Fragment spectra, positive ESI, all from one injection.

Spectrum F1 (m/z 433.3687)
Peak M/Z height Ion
1 43.0543 60 C3H7+
2 55.0543 58 C4H7+
3 57.0697 150 C4H9+
4 67.0550 68 C5H7+
5 69.0701 130 C5H9+
6 71.0862 129 C5H11+
7 79.0545 73 C6H7+
8 81.0694 181 C6H9+
9 83.0852 96 C6H11+
10 95.0851 186 C7H11+
11 97.1007 131 C7H13+
12 105.0697 88 C8H9+
13 107.0857 58 C8H11+
14 109.0642 54 C7H9O+
15 109.0999 74
16 111.0800 61 C7H11O+
17 113.0956 62 C7H13O+
18 123.1166 54 C9H15+
19 133.1002 78 C10H13+
20 135.1167 135 C10H15+
21 145.0985 105
22 147.1158 67 C11H15+
23 149.1315 71 C11H17+
24 151.0750 57 C9H11O2+
25 153.1273 53 C10H17O+
26 163.1478 66 C12H19+
27 173.1320 84 C13H17+
28 187.1499 70
29 229.1925 58
30 279.2273 65
31 289.2505 99
32 387.3598 78
33 397.3448 183 C28H45O+ (loss of 2 H2O)
34 415.3561 999 C28H47O2+ (loss of H2O)
35 416.3599 92
36 433.3647 360 precursor
ID: The ion is C28H49O3+.

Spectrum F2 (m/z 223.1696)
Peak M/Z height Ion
1 41.0385 55 C3H5+ (loss of C11H18O2)
2 43.0548 45 C3H7+ (loss of C11H16O2)
3 55.0181 75 C3H3O+ (loss of C11H20O)
4 55.0547 134 C4H7+ (loss of C10H16O2)
5 67.0545 259 C5H7+ (loss of C9H16O2)
6 69.0699 85 C5H9+ (loss of C9H14O2)
7 77.0387 134 C6H5+ (loss of C8H18O2)
8 79.0541 285 C6H7+ (loss of C8H16O2)
9 81.0699 179 C6H9+ (loss of C8H14O2)
10 83.0855 46 C6H11+ (loss of C8H12O2)
11 91.0543 198 C7H7+ (loss of C7H16O2)
12 93.0695 999 C7H9+ (loss of C7H14O2)
13 95.0858 304 C7H11+ (loss of C7H12O2)
14 105.0697 41 C8H9+ (loss of C6H14O2)
15 107.0852 513 C8H11+ (loss of C6H12O2)
16 109.1002 58 C8H13+ (loss of C6H10O2)
17 117.0695 41 C9H9+ (loss of C5H14O2)
18 121.0644 62
19 121.1002 178 C9H13+ (loss of C5H10O2)
20 131.0853 128
21 135.0792 139
22 135.1165 52 C10H15+ (loss of C4H8O2)
23 145.1016 74 C11H13+ (loss of C3H10O2)
24 149.0962 102 C10H13O+ (loss of C4H10O)
25 161.1308 30
26 163.1486 233 C12H19+ (loss of C2H4O2)
27 187.1496 36
28 205.1597 41
ID: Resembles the [M+H]+ spectrum of FA 18:4 (m/z 277.2162); the precursor differs by -C4H6. Likely C14H22O2, observed as [M+H]+. The link is tentative.

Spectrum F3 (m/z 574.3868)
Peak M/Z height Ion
1 86.0967 111 C5H12N+
2 104.1069 999 C5H14NO+
3 146.9806 50
4 515.3099 688 C25H49NaO7P+ (loss of C3H9N)
5 516.3126 88
6 574.3841 719 precursor
ID: Ion C28H58NNaO7P+, likely [M+Na]+ of C28H58NO7P; structure open. Class: Glycerophospholipids.

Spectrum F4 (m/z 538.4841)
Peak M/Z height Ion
1 46.0658 9
2 57.0700 12 C4H9+
3 60.0813 72 C3H10N+
4 71.0859 8
5 85.0283 243 C4H5O2+
6 95.0854 7
7 111.0441 12 C6H7O2+
8 129.0541 9
9 144.1018 10 C7H14NO2+
10 297.2041 9
11 391.3564 22 C26H47O2+ (loss of C7H17NO2)
12 479.4086 16 C30H55O4+ (loss of C3H9N)
13 485.3994 11
14 503.4087 24
15 521.4208 10
16 538.4836 999 precursor
ID: Fragments are those of a acylcarnitine. Mass fits CAR 26:1, C33H63NO4, as [M+H]+. Double-bond position and branching are not determined.

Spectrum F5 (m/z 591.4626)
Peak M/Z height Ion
1 67.0544 83 C5H7+
2 69.0699 43 C5H9+
3 81.0699 207 C6H9+
4 83.0848 46 C6H11+
5 95.0854 208 C7H11+
6 97.1010 38
7 107.0852 48 C8H11+
8 109.1010 139 C8H13+
9 123.1164 116 C9H15+
10 125.0966 44 C8H13O+
11 133.1000 39
12 137.1316 89 C10H17+
13 151.1484 83 C11H19+
14 171.1027 59
15 173.1321 67 C13H17+
16 191.1418 41 C13H19O+
17 195.1379 52 C12H19O2+
18 209.1525 73 C13H21O2+
19 223.1669 47
20 243.2106 48 C18H27+
21 261.2200 59 C18H29O+
22 277.2137 39
23 279.2318 999 C18H31O2+
24 280.2345 44
25 295.2260 91 C18H31O3+
26 385.3458 57 C27H45O+
27 401.3404 44 C27H45O2+ (loss of C9H18O4)
28 403.3571 53 C27H47O2+ (loss of C9H16O4)
29 443.3521 47 C29H47O3+ (loss of C7H16O3)
30 447.3470 105 C28H47O4+ (loss of C8H16O2)
31 451.3405 80 C27H47O5+ (loss of C9H16O)
32 461.3618 42 C29H49O4+ (loss of C7H14O2)
33 537.4253 41
34 555.4387 82 C36H59O4+ (loss of 2 H2O)
35 573.4503 217 C36H61O5+ (loss of H2O)
36 591.4578 269 precursor
ID: Tentative composition C36H63O6+.

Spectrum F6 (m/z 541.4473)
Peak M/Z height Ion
1 55.0541 209 C4H7+
2 57.0698 469 C4H9+
3 67.0541 241 C5H7+
4 69.0697 271 C5H9+
5 71.0856 284 C5H11+
6 81.0694 205 C6H9+
7 83.0854 418 C6H11+
8 95.0853 261 C7H11+
9 97.1009 670 C7H13+
10 101.0589 318 C5H9O2+
11 109.1009 211 C8H13+
12 111.0442 941 C6H7O2+
13 111.1161 315 C8H15+
14 121.1011 287 C9H13+
15 123.1162 209 C9H15+
16 127.1115 203 C8H15O+
17 129.0542 634 C6H9O3+
18 133.1013 223 C10H13+
19 141.1270 258 C9H17O+
20 189.1631 317 C14H21+
21 207.1731 188 C14H23O+
22 225.1854 336 C14H25O2+
23 245.2252 242 C18H29+
24 263.2350 286
25 281.2478 298 C18H33O2+
26 345.2784 191
27 347.2947 728
28 361.3101 190
29 363.2880 174
30 365.3056 172 C23H41O3+ (loss of C9H20O3)
31 377.3777 172 C26H49O+ (loss of C6H12O5)
32 459.4181 224 C31H55O2+ (loss of CH6O4)
33 469.4033 588 C32H53O2+ (loss of H8O4)
34 487.4142 689 C32H55O3+ (loss of 3 H2O)
35 505.4238 999 C32H57O4+ (loss of 2 H2O)
36 523.4350 983 C32H59O5+ (loss of H2O)
ID: Tentative composition C32H61O6+.

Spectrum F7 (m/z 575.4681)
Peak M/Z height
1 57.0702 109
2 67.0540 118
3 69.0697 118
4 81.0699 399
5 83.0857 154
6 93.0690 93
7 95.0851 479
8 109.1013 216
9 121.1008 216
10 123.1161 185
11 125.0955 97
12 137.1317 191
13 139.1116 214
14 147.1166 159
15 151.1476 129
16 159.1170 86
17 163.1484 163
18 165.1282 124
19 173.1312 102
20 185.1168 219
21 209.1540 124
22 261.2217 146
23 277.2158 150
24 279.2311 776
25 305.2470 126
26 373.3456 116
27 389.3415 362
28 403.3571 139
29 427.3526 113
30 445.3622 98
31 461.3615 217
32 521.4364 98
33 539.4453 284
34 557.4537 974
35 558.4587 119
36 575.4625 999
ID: Unknown.

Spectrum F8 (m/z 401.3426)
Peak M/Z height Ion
1 67.0545 26 C5H7+
2 69.0699 44 C5H9+
3 71.0854 28 C5H11+
4 81.0701 103 C6H9+
5 83.0849 21 C6H11+
6 91.0535 17 C7H7+
7 93.0703 22 C7H9+
8 95.0849 75 C7H11+
9 97.1008 38 C7H13+
10 107.0858 16 C8H11+
11 109.1009 36 C8H13+
12 119.0855 16 C9H11+
13 121.0648 15 C8H9O+
14 121.1018 31 C9H13+
15 123.1167 30 C9H15+
16 125.0593 18 C7H9O2+
17 135.1174 31 C10H15+
18 137.1316 19 C10H17+
19 145.0994 16
20 147.1168 19 C11H15+
21 157.1013 19 C12H13+
22 161.0961 14 C11H13O+
23 161.1316 37 C12H17+
24 175.1119 77 C12H15O+
25 201.1640 13 C15H21+
26 203.1783 15 C15H23+ (loss of C12H22O2)
27 207.2104 16 C15H27+ (loss of C12H18O2)
28 219.2102 24 C16H27+ (loss of C11H18O2)
29 239.1791 14
30 253.1935 21
31 323.2262 30
32 365.3182 69 C27H41+ (loss of 2 H2O)
33 366.3242 15
34 383.3307 128 C27H43O+ (loss of H2O)
35 384.3345 14
36 401.3410 999 precursor
ID: The ion is C27H45O2+. Class: Steroids and steroid derivatives.

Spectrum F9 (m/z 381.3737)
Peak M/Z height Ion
1 43.0547 199 C3H7+
2 55.0546 134 C4H7+
3 57.0702 999 C4H9+
4 67.0549 95 C5H7+
5 69.0700 458 C5H9+
6 71.0490 60 C4H7O+
7 71.0858 821 C5H11+
8 81.0700 226 C6H9+
9 83.0855 439 C6H11+
10 85.0647 57 C5H9O+
11 85.1012 497 C6H13+
12 93.0698 89 C7H9+
13 95.0854 283 C7H11+
14 97.0650 149 C6H9O+
15 97.1013 344 C7H13+
16 107.0854 149 C8H11+
17 109.1009 157 C8H13+
18 111.0803 111 C7H11O+
19 111.1168 147 C8H15+
20 115.0757 55 C6H11O2+
21 121.1008 214 C9H13+
22 123.1165 96 C9H15+
23 125.0957 155 C8H13O+
24 125.1322 54 C9H17+
25 135.1166 273 C10H15+
26 137.1321 58 C10H17+
27 139.1118 140 C9H15O+
28 149.1324 195 C11H17+
29 153.1277 134 C10H17O+
30 163.1483 167 C12H19+
31 177.1639 92 C13H21+
32 181.1593 49 C12H21O+
33 191.1804 65
34 205.1938 47
35 219.2115 69
36 345.3528 88
ID: Ion C25H49O2+, likely [M+H]+ of C25H48O2; structure open.

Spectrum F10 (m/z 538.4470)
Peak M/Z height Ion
1 57.0698 128 C4H9+
2 69.0697 173 C5H9+
3 81.0696 84 C6H9+
4 83.0856 224 C6H11+
5 95.0858 138 C7H11+
6 97.1008 239 C7H13+
7 101.0592 145 C5H9O2+
8 109.1012 119 C8H13+
9 111.0438 270 C6H7O2+
10 111.1163 144 C8H15+
11 121.1000 81
12 129.0541 131 C6H9O3+
13 133.1005 73 C10H13+
14 135.1164 62 C10H15+
15 165.1263 81 C11H17O+
16 175.1485 59 C13H19+
17 177.1633 128 C13H21+
18 179.1430 80 C12H19O+
19 187.1470 66 C14H19+
20 205.1587 74 C14H21O+
21 207.1747 57 C14H23O+
22 221.1537 81 C14H21O2+
23 223.1694 357 C14H23O2+
24 245.2264 166 C18H29+
25 263.2373 230 C18H31O+
26 279.2322 67 C18H31O2+
27 293.2483 58 C19H33O2+
28 375.3618 84 C26H47O+ (loss of C6H13NO4)
29 391.3564 361 C26H47O2+ (loss of C6H13NO3)
30 457.4045 121 C31H53O2+ (loss of CH7NO3)
31 467.3872 263 C32H51O2+ (loss of H9NO3)
32 485.3976 231 C32H53O3+ (loss of 2 H2O + NH3)
33 503.4083 795 C32H55O4+ (loss of H2O + NH3)
34 504.4127 79
35 521.4202 999 C32H57O5+ (loss of NH3)
36 522.4227 101
ID: Ion C32H60NO5+, likely [M+NH4]+ of C32H56O5; structure open.

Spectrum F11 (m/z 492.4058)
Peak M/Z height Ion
1 57.0702 65 C4H9+
2 59.0487 63 C3H7O+
3 67.0543 161 C5H7+
4 81.0696 349 C6H9+
5 85.0638 101 C5H9O+
6 95.0849 268 C7H11+
7 107.0860 88 C8H11+
8 109.1004 134 C8H13+
9 121.1012 157 C9H13+
10 123.1159 130 C9H15+
11 125.0599 48 C7H9O2+
12 133.1009 101 C10H13+
13 135.1165 212 C10H15+
14 137.0960 47 C9H13O+
15 137.1307 151
16 145.1014 61 C11H13+
17 149.1330 47 C11H17+
18 151.1116 67 C10H15O+
19 159.1159 55 C12H15+
20 163.1124 76 C11H15O+
21 167.1062 94 C10H15O2+
22 175.1460 48
23 177.1262 50 C12H17O+
24 181.1220 167 C11H17O2+
25 184.0732 84
26 187.1476 47 C14H19+
27 189.1621 59
28 195.1373 171 C12H19O2+
29 205.1580 46 C14H21O+
30 215.1785 87 C16H23+
31 223.1695 108 C14H23O2+
32 233.1896 126 C16H25O+
33 251.1999 999 C16H27O2+
34 439.3554 137 C30H47O2+ (loss of 2 H2O + NH3)
35 457.3657 126 C30H49O3+ (loss of H2O + NH3)
36 475.3777 110 C30H51O4+ (loss of NH3)
ID: The ion is C30H54NO4+.

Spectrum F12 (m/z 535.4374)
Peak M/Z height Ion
1 55.0544 60 C4H7+
2 67.0546 41 C5H7+
3 69.0699 79 C5H9+
4 73.0654 35
5 81.0702 100 C6H9+
6 83.0486 96 C5H7O+
7 83.0855 60 C6H11+
8 95.0853 72 C7H11+
9 97.0648 99 C6H9O+
10 97.1011 116 C7H13+
11 109.1007 52 C8H13+
12 111.0442 999 C6H7O2+
13 112.0472 39
14 115.0752 363 C6H11O2+
15 129.0541 36
16 143.0701 772 C7H11O3+
17 149.1323 34
18 161.1334 49
19 165.1275 36
20 177.1637 38
21 205.1586 49 C14H21O+
22 221.1530 56 C14H21O2+
23 223.1698 47 C14H23O2+
24 237.1834 67
25 245.2259 70 C18H29+
26 263.2360 75 C18H31O+
27 343.2641 50
28 357.3497 42 C26H45+ (loss of C7H14O5)
29 375.3658 65
30 391.3571 82 C26H47O2+ (loss of C7H12O3)
31 393.2995 53 C24H41O4+ (loss of C9H18O)
32 405.3745 42
33 467.3844 52
34 499.4145 50 C33H55O3+ (loss of 2 H2O)
35 517.4222 167 C33H57O4+ (loss of H2O)
36 535.4349 196 precursor
ID: Formula C33H58O5 ([M+H]+), rings plus double bonds: 5. No structure assigned.

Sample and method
Source: Homo sapiens
Acquired on: 6545 Q-TOF LC/MS
Sample metadata: dose: 40 uL injection
Project: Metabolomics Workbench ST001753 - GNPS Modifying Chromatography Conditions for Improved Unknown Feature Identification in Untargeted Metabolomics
Keywords: GNPS
